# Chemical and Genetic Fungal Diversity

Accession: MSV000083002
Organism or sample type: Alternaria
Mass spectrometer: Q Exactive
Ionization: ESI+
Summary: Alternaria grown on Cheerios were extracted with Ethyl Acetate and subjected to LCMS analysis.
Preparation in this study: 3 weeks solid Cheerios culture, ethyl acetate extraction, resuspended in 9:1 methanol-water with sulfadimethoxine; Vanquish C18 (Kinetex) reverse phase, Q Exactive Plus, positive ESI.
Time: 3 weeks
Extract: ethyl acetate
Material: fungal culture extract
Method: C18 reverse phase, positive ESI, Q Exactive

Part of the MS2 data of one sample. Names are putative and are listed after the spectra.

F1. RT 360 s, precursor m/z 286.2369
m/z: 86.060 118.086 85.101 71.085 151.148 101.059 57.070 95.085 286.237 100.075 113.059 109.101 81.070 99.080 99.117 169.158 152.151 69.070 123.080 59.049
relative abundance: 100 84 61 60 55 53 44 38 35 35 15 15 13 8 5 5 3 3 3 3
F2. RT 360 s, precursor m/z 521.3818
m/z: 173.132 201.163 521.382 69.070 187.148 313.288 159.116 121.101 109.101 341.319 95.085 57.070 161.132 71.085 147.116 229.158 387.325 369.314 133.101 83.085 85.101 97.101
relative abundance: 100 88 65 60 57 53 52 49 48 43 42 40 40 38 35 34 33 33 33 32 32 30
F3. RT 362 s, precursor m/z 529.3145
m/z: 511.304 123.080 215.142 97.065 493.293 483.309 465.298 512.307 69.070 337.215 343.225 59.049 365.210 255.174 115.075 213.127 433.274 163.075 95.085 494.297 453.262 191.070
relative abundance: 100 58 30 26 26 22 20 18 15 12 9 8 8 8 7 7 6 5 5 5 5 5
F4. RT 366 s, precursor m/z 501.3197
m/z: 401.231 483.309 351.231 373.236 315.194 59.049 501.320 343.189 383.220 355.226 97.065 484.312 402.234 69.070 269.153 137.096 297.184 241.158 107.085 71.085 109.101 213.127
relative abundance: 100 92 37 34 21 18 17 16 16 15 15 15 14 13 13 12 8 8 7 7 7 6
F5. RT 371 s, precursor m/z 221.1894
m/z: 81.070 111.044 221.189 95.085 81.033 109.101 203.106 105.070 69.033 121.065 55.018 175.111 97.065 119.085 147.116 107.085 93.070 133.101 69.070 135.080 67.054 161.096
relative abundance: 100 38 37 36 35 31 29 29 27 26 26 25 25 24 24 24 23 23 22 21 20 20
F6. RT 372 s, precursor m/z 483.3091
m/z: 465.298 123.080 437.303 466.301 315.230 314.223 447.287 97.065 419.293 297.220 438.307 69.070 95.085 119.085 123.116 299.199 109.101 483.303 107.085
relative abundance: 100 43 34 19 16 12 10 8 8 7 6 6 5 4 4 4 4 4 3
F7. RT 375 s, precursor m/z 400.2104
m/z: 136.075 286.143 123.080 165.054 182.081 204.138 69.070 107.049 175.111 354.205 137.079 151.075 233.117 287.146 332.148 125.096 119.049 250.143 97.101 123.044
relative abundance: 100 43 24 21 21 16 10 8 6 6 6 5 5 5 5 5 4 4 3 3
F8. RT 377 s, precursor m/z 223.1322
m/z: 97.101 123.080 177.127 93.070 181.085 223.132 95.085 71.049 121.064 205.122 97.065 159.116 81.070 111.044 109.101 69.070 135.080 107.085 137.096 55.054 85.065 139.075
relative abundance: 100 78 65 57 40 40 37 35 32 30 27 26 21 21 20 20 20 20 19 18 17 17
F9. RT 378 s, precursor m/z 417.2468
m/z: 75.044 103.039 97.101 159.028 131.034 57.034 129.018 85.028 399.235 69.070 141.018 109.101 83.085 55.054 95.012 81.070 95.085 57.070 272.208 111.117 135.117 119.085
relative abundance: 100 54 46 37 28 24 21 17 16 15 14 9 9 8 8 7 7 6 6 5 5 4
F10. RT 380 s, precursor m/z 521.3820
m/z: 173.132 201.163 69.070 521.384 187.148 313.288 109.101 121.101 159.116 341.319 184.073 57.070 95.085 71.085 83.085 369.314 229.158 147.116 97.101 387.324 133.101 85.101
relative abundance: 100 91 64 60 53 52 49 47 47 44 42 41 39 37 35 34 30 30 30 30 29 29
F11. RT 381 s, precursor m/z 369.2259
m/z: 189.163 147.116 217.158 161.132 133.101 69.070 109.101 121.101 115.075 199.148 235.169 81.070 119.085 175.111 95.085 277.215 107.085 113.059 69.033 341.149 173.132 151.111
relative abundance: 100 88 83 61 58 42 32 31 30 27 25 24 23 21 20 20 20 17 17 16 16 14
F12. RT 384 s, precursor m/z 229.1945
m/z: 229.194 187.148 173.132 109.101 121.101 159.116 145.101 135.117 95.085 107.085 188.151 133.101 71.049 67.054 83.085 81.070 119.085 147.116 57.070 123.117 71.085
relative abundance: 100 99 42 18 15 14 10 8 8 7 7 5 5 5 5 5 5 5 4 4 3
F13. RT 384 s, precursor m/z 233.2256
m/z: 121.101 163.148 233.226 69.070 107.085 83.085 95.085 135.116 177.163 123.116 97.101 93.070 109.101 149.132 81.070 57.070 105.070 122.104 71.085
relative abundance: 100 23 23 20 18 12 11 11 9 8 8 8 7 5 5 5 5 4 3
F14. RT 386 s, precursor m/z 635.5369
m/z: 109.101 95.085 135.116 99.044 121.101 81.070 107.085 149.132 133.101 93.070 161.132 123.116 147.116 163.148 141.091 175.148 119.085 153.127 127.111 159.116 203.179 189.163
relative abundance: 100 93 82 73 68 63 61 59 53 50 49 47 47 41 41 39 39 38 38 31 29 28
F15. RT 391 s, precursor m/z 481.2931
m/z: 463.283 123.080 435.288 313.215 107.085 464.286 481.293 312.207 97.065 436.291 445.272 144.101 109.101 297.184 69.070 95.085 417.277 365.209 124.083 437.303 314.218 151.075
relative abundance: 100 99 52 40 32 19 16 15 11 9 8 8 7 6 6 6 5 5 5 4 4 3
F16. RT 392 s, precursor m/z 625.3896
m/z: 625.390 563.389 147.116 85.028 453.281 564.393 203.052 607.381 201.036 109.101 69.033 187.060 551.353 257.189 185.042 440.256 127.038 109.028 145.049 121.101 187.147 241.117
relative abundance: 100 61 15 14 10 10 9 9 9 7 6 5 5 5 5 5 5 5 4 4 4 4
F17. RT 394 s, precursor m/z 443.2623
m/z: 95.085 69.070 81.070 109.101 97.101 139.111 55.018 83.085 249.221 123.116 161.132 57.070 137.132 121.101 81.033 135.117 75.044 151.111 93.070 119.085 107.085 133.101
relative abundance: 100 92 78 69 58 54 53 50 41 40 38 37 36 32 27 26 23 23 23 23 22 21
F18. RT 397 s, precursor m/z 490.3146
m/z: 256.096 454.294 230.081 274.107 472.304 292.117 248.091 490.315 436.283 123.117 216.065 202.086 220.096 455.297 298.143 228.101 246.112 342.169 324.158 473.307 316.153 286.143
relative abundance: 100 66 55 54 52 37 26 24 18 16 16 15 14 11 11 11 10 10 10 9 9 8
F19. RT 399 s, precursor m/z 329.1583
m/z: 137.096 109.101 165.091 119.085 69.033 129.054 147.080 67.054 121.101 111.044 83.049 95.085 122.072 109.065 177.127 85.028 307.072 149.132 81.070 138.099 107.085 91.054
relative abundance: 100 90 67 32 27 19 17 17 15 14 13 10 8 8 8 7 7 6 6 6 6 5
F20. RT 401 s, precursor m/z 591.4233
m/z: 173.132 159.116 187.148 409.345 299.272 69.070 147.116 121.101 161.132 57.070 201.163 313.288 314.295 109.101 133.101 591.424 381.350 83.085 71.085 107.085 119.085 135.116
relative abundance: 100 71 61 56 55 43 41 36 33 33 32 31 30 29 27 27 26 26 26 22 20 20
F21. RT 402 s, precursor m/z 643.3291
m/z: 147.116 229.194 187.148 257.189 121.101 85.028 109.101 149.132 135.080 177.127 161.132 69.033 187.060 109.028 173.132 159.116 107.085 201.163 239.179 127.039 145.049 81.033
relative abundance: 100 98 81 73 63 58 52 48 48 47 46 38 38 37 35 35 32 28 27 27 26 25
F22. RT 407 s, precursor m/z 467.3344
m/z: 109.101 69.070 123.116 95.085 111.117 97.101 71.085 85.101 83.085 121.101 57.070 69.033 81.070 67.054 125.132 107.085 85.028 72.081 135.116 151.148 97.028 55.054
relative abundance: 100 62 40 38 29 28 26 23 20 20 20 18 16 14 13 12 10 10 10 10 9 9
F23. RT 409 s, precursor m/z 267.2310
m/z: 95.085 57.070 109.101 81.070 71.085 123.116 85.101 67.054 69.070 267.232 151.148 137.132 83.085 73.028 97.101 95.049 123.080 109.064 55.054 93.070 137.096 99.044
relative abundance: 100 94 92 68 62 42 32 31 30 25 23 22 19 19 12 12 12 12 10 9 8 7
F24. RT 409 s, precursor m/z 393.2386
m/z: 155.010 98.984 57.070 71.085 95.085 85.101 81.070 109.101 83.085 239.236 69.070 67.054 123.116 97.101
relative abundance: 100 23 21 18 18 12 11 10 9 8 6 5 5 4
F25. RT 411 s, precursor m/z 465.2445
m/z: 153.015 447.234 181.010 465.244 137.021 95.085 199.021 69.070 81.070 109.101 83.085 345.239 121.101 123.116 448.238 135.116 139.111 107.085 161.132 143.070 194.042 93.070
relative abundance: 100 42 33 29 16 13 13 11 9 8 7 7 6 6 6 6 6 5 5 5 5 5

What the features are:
F1 (286.2369): Level 3: related to the [M+H]+ ion of Val-C9:0, CCCCCCCCC(=O)NC(C(=O)O)C(C)C, with +C2H4 (+28.0313 Da). 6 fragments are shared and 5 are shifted. Ion C16H32NO3+, neutral C16H31NO3. The formula is firmer than the structure.
Assigned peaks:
57.070: C4H9+
59.049: C3H7O+
71.085: C5H11+
81.070: C6H9+
85.101: C6H13+
86.060: C4H8NO+
95.085: C7H11+
99.117: C7H15+
100.075: C5H10NO+
101.059: C5H9O2+
109.101: C8H13+
118.086: C5H12NO2+
151.148: C11H19+
169.158: C11H21O+
286.237: C16H32NO3+ (precursor)
F2 (521.3818): Likely formula C31H52O6 ([M+H]+, ion C31H53O6+). Class: Steroids and steroid derivatives.
Assigned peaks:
57.070: C4H9+
69.070: C5H9+
71.085: C5H11+
83.085: C6H11+
85.101: C6H13+
95.085: C7H11+
97.101: C7H13+
109.101: C8H13+
133.101: C10H13+
147.116: C11H15+
159.116: C12H15+
161.132: C12H17+
173.132: C13H17+
187.148: C14H19+
201.163: C15H21+
229.158: C16H21O+
313.288: C23H37+
341.319: C25H41+
369.314: C26H41O+
387.325: C26H43O2+
521.382: C31H53O6+ (precursor)
F3 (529.3145): Composition C31H45O7+; not identified further.
Assigned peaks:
59.049: C3H7O+
69.070: C5H9+
95.085: C7H11+
97.065: C6H9O+
115.075: C6H11O2+
123.080: C8H11O+
163.075: C10H11O2+
191.070: C11H11O3+
213.127: C15H17O+
215.142: C15H19O+
255.174: C18H23O+
337.215: C23H29O2+
343.225: C22H31O3+
365.210: C24H29O3+
433.274: C29H37O3+ (loss of C2H8O4)
453.262: C28H37O5+ (loss of C3H8O2)
465.298: C30H41O4+ (loss of CH2O2 + H2O)
483.309: C30H43O5+ (loss of CH2O2)
493.293: C31H41O5+ (loss of 2 H2O)
511.304: C31H43O6+ (loss of H2O)
F4 (501.3197): Composition C30H45O6+; not identified further.
Assigned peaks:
59.049: C3H7O+
69.070: C5H9+
71.085: C5H11+
97.065: C6H9O+
107.085: C8H11+
109.101: C8H13+
137.096: C9H13O+
213.127: C15H17O+
241.158: C17H21O+
269.153: C18H21O2+
297.184: C20H25O2+
315.194: C20H27O3+
343.189: C21H27O4+
351.231: C24H31O2+
355.226: C23H31O3+
373.236: C23H33O4+
383.220: C24H31O4+
401.231: C24H33O5+
483.309: C30H43O5+ (loss of H2O)
501.320: C30H45O6+ (precursor)
F5 (221.1894): Likely formula C15H24O ([M+H]+, ion C15H25O+).
Possible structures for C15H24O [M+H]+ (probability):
b-Caryophyllene oxide, C=C1CCC2OC2(C)CCC2C1CC2(C)C, p=13%
CC(C)=CCC=C(C)C1CC=C(CO)CC1, p=5%
other, p=82%
Assigned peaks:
55.018: C3H3O+
67.054: C5H7+
69.033: C4H5O+
69.070: C5H9+
81.033: C5H5O+
81.070: C6H9+
93.070: C7H9+
95.085: C7H11+
97.065: C6H9O+
105.070: C8H9+
107.085: C8H11+
109.101: C8H13+
119.085: C9H11+
121.065: C8H9O+
133.101: C10H13+ (loss of C5H12O)
135.080: C9H11O+ (loss of C6H14)
147.116: C11H15+ (loss of C4H10O)
221.189: C15H25O+ (precursor)
F6 (483.3091): Composition C30H43O5+; not identified further.
Assigned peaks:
69.070: C5H9+
95.085: C7H11+
97.065: C6H9O+
119.085: C9H11+
123.080: C8H11O+
123.116: C9H15+
297.220: C21H29O+
299.199: C20H27O2+
314.223: C21H30O2+•
315.230: C21H31O2+
419.293: C29H39O2+ (loss of CH2O2 + H2O)
437.303: C29H41O3+ (loss of CH2O2)
447.287: C30H39O3+ (loss of 2 H2O)
465.298: C30H41O4+ (loss of H2O)
483.303: C30H43O5+ (precursor)
F7 (400.2104): Likely formula C23H29NO5 ([M+H]+, ion C23H30NO5+). Class: Carboxylic acids and derivatives.
Assigned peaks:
69.070: C5H9+
107.049: C7H7O+
123.080: C8H11O+
125.096: C8H13O+
136.075: C8H10NO+
151.075: C9H11O2+
165.054: C9H9O3+
175.111: C12H15O+
182.081: C9H12NO3+
204.138: C13H18NO+
233.117: C14H17O3+
286.143: C17H20NO3+
332.148: C18H22NO5+ (loss of C5H8)
354.205: C22H28NO3+ (loss of CH2O2)
F8 (223.1322): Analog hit: 2-(6-hydroxy-6-methyloctyl)-2H-furan-5-one | CCC(C)(O)CCCCCC1C=CC(=O)O1 | [M+H-H2O]+ | delta +13.9793 | +O -H2. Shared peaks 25, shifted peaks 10. That gives C13H19O3+. The scaffold is a hypothesis.
Assigned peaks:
55.054: C4H7+
69.070: C5H9+
71.049: C4H7O+
81.070: C6H9+
85.065: C5H9O+
93.070: C7H9+
95.085: C7H11+
97.065: C6H9O+
97.101: C7H13+
107.085: C8H11+
109.101: C8H13+
121.064: C8H9O+
123.080: C8H11O+
135.080: C9H11O+ (loss of C4H8O2)
137.096: C9H13O+ (loss of C4H6O2)
139.075: C8H11O2+ (loss of C5H8O)
177.127: C12H17O+ (loss of CH2O2)
181.085: C10H13O3+ (loss of C3H6)
205.122: C13H17O2+ (loss of H2O)
223.132: C13H19O3+ (precursor)
F9 (417.2468): Tentative composition C21H37O8+.
Assigned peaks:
55.054: C4H7+
57.034: C3H5O+
57.070: C4H9+
69.070: C5H9+
75.044: C3H7O2+
81.070: C6H9+
83.085: C6H11+
85.028: C4H5O2+
95.012: C5H3O2+
95.085: C7H11+
97.101: C7H13+
103.039: C4H7O3+
109.101: C8H13+
111.117: C8H15+
119.085: C9H11+
129.018: C5H5O4+
131.034: C5H7O4+
135.117: C10H15+
141.018: C6H5O4+
159.028: C6H7O5+
399.235: C21H35O7+ (loss of H2O)
F10 (521.3820): Formula C31H52O6 ([M+H]+), rings plus double bonds: 6. No structure assigned.
Assigned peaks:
57.070: C4H9+
69.070: C5H9+
71.085: C5H11+
83.085: C6H11+
85.101: C6H13+
95.085: C7H11+
97.101: C7H13+
109.101: C8H13+
133.101: C10H13+
147.116: C11H15+
159.116: C12H15+
173.132: C13H17+
184.073: C9H12O4+•
187.148: C14H19+
201.163: C15H21+
229.158: C16H21O+
313.288: C23H37+
341.319: C25H41+
369.314: C26H41O+
387.324: C26H43O2+
521.384: C31H53O6+ (precursor)
F11 (369.2259): Likely formula C20H32O6 ([M+H]+, ion C20H33O6+).
Assigned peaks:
69.033: C4H5O+
69.070: C5H9+
81.070: C6H9+
95.085: C7H11+
107.085: C8H11+
109.101: C8H13+
113.059: C6H9O2+
115.075: C6H11O2+
119.085: C9H11+
133.101: C10H13+
147.116: C11H15+
151.111: C10H15O+
161.132: C12H17+
173.132: C13H17+
175.111: C12H15O+
189.163: C14H21+
199.148: C15H19+
217.158: C15H21O+
235.169: C15H23O2+
277.215: C18H29O2+ (loss of C2H4O4)
F12 (229.1945): Composition C17H25+; not identified further.
Assigned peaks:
57.070: C4H9+
67.054: C5H7+
81.070: C6H9+
83.085: C6H11+
95.085: C7H11+
107.085: C8H11+
109.101: C8H13+
119.085: C9H11+
123.117: C9H15+
133.101: C10H13+ (loss of C7H12)
135.117: C10H15+ (loss of C7H10)
145.101: C11H13+ (loss of C6H12)
147.116: C11H15+ (loss of C6H10)
159.116: C12H15+ (loss of C5H10)
173.132: C13H17+ (loss of C4H8)
187.148: C14H19+ (loss of C3H6)
229.194: C17H25+ (precursor)
F13 (233.2256): Composition C17H29+; not identified further.
Assigned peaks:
57.070: C4H9+
69.070: C5H9+
81.070: C6H9+
83.085: C6H11+
93.070: C7H9+
95.085: C7H11+
97.101: C7H13+
105.070: C8H9+
107.085: C8H11+
109.101: C8H13+
123.116: C9H15+
135.116: C10H15+ (loss of C7H14)
149.132: C11H17+ (loss of C6H12)
163.148: C12H19+ (loss of C5H10)
177.163: C13H21+ (loss of C4H8)
233.226: C17H29+ (precursor)
F14 (635.5369): Formula only (level 4): C43H70O3, [M+H]+.
Assigned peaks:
81.070: C6H9+
93.070: C7H9+
95.085: C7H11+
99.044: C5H7O2+
107.085: C8H11+
109.101: C8H13+
119.085: C9H11+
123.116: C9H15+
127.111: C8H15O+
133.101: C10H13+
135.116: C10H15+
141.091: C8H13O2+
147.116: C11H15+
149.132: C11H17+
153.127: C10H17O+
159.116: C12H15+
161.132: C12H17+
163.148: C12H19+
175.148: C13H19+
189.163: C14H21+
203.179: C15H23+
F15 (481.2931): Composition C30H41O5+; not identified further.
Assigned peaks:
69.070: C5H9+
95.085: C7H11+
97.065: C6H9O+
107.085: C8H11+
109.101: C8H13+
123.080: C8H11O+
297.184: C20H25O2+
312.207: C21H28O2+•
313.215: C21H29O2+
365.209: C24H29O3+
417.277: C29H37O2+ (loss of CH2O2 + H2O)
435.288: C29H39O3+ (loss of CH2O2)
437.303: C29H41O3+ (loss of CO2)
445.272: C30H37O3+ (loss of 2 H2O)
463.283: C30H39O4+ (loss of H2O)
481.293: C30H41O5+ (precursor)
F16 (625.3896): Likely formula C32H58O10 ([M+Na]+, ion C32H58NaO10+).
Possible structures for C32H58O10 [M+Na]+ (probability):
Bionectriol B, CCC(C)CC(C)CC(C)C(OC1OC(CO)C(O)C(O)C1O)C(C)C=C(C)C(O)C(C)C=C(C)C(O)C(C)C(=O)O, p=22%
other, p=78%
Assigned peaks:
69.033: C4H5O+
85.028: C4H5O2+
109.028: C6H5O2+
109.101: C8H13+
127.038: C6H7O3+
145.049: C6H9O4+
147.116: C11H15+
185.042: C6H10NaO5+
187.060: C8H11O5+
187.147: C14H19+
201.036: C6H10NaO6+
203.052: C6H12NaO6+
257.189: C18H25O+
453.281: C23H42NaO7+
551.353: C29H52NaO8+ (loss of C3H6O2)
563.389: C31H56NaO7+ (loss of CH2O3)
607.381: C32H56NaO9+ (loss of H2O)
625.390: C32H58NaO10+ (precursor)
F17 (443.2623): Tentative composition C23H39O8+.
Assigned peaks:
55.018: C3H3O+
57.070: C4H9+
69.070: C5H9+
75.044: C3H7O2+
81.033: C5H5O+
81.070: C6H9+
83.085: C6H11+
93.070: C7H9+
95.085: C7H11+
97.101: C7H13+
107.085: C8H11+
109.101: C8H13+
119.085: C9H11+
123.116: C9H15+
133.101: C10H13+
135.117: C10H15+
137.132: C10H17+
139.111: C9H15O+
151.111: C10H15O+
161.132: C12H17+
249.221: C17H29O+
F18 (490.3146): C28H43NO6, [M+H]+, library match (level 2). SMILES C1(=O)CCC(O)(c2cn(C)c(=O)c(C3CCC(C)C(C(C)=CC(C)CC(C)CC)O3)c2O)C(O)C1. Class: Lipids and lipid-like molecules / Prenol lipids.
Assigned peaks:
123.117: C9H15+
202.086: C12H12NO2+
216.065: C12H10NO3+
220.096: C12H14NO3+
228.101: C14H14NO2+
230.081: C13H12NO3+
246.112: C14H16NO3+
248.091: C13H14NO4+
256.096: C15H14NO3+
274.107: C15H16NO4+
286.143: C17H20NO3+
292.117: C15H18NO5+
316.153: C18H22NO4+
436.283: C28H38NO3+ (loss of 3 H2O)
454.294: C28H40NO4+ (loss of 2 H2O)
472.304: C28H42NO5+ (loss of H2O)
490.315: C28H44NO6+ (precursor)
F19 (329.1583): Likely formula C16H24O7 ([M+H]+, ion C16H25O7+).
Assigned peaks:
67.054: C5H7+
69.033: C4H5O+
81.070: C6H9+
83.049: C5H7O+
85.028: C4H5O2+
91.054: C7H7+
95.085: C7H11+
107.085: C8H11+
109.065: C7H9O+
109.101: C8H13+
111.044: C6H7O2+
119.085: C9H11+
129.054: C6H9O3+
137.096: C9H13O+
147.080: C10H11O+
149.132: C11H17+
165.091: C10H13O2+
177.127: C12H17O+
F20 (591.4233): Composition C35H59O7+; not identified further. Class: Steroids and steroid derivatives.
Assigned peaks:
57.070: C4H9+
69.070: C5H9+
71.085: C5H11+
83.085: C6H11+
107.085: C8H11+
109.101: C8H13+
119.085: C9H11+
133.101: C10H13+
135.116: C10H15+
147.116: C11H15+
159.116: C12H15+
161.132: C12H17+
173.132: C13H17+
187.148: C14H19+
201.163: C15H21+
299.272: C22H35+
313.288: C23H37+
314.295: C23H38+•
381.350: C28H45+
409.345: C29H45O+
591.424: C35H59O7+ (precursor)
F21 (643.3291): Composition C32H51O13+; not identified further.
Assigned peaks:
69.033: C4H5O+
81.033: C5H5O+
85.028: C4H5O2+
107.085: C8H11+
109.028: C6H5O2+
109.101: C8H13+
127.039: C6H7O3+
135.080: C9H11O+
145.049: C6H9O4+
147.116: C11H15+
149.132: C11H17+
159.116: C12H15+
161.132: C12H17+
173.132: C13H17+
177.127: C12H17O+
187.060: C8H11O5+
187.148: C14H19+
201.163: C15H21+
229.194: C17H25+
239.179: C18H23+
257.189: C18H25O+
F22 (467.3344): Tentative composition C27H47O6+. Another ion of the same compound would help confirm this.
Assigned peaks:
55.054: C4H7+
57.070: C4H9+
67.054: C5H7+
69.033: C4H5O+
69.070: C5H9+
71.085: C5H11+
81.070: C6H9+
83.085: C6H11+
85.028: C4H5O2+
85.101: C6H13+
95.085: C7H11+
97.028: C5H5O2+
97.101: C7H13+
107.085: C8H11+
109.101: C8H13+
111.117: C8H15+
123.116: C9H15+
125.132: C9H17+
135.116: C10H15+
151.148: C11H19+
F23 (267.2310): Composition C17H31O2+; not identified further.
Assigned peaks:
55.054: C4H7+
57.070: C4H9+
67.054: C5H7+
69.070: C5H9+
71.085: C5H11+
73.028: C3H5O2+
81.070: C6H9+
83.085: C6H11+
85.101: C6H13+
93.070: C7H9+
95.049: C6H7O+
95.085: C7H11+
97.101: C7H13+
99.044: C5H7O2+
109.064: C7H9O+
109.101: C8H13+
123.080: C8H11O+
123.116: C9H15+
137.096: C9H13O+
137.132: C10H17+
151.148: C11H19+
267.232: C17H31O2+ (precursor)
F24 (393.2386): Composition C19H38O6P+; not identified further. Class: Glycerophospholipids.
Possible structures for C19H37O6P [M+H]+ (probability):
CPA(16:0/0:0), CCCCCCCCCCCCCCCC(=O)OCC1COP(=O)(O)O1, p=30%
other, p=70%
Assigned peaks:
57.070: C4H9+
67.054: C5H7+
69.070: C5H9+
71.085: C5H11+
81.070: C6H9+
83.085: C6H11+
85.101: C6H13+
95.085: C7H11+
97.101: C7H13+
98.984: H4O4P+
109.101: C8H13+
123.116: C9H15+
155.010: C3H8O5P+
239.236: C16H31O+
F25 (465.2445): Likely formula C23H38O8 ([M+Na]+, ion C23H38NaO8+).
Assigned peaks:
69.070: C5H9+
81.070: C6H9+
83.085: C6H11+
93.070: C7H9+
95.085: C7H11+
107.085: C8H11+
109.101: C8H13+
123.116: C9H15+
135.116: C10H15+
137.021: C5H6NaO3+
139.111: C9H15O+
143.070: C7H11O3+
153.015: C5H6NaO4+
161.132: C12H17+
181.010: C6H6NaO5+
199.021: C6H8NaO6+
345.239: C20H34NaO3+
447.234: C23H36NaO7+ (loss of H2O)
465.244: C23H38NaO8+ (precursor)
